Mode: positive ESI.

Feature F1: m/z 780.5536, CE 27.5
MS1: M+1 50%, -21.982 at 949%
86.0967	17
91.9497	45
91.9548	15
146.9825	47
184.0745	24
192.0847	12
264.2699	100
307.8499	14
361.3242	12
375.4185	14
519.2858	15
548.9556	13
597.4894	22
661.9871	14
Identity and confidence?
Lipid PC 34:2 (C42H80NO8P, [M+Na]+); chains and positions are not fixed. This ion alone may not settle the call. RT = 971 s.
Peak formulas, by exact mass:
  m/z 264.2699 C18H34N+
  m/z 146.9825 C2H5NaO4P+
  m/z 86.0967 C5H12N+

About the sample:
Species: Mus musculus
Instrument: Thermo Q Exactive Orbitrap
Study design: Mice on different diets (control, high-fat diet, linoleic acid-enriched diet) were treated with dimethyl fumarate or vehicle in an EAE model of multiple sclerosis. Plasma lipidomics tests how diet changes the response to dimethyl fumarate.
This injection: material: blood plasma; treatment: dimethyl fumarate; medium: linoleic acid-enriched diet; chromatography: Reversed phase; Thermo Acclaim C30 (150 x 2.1mm,3um); sample source: Plasma
Project: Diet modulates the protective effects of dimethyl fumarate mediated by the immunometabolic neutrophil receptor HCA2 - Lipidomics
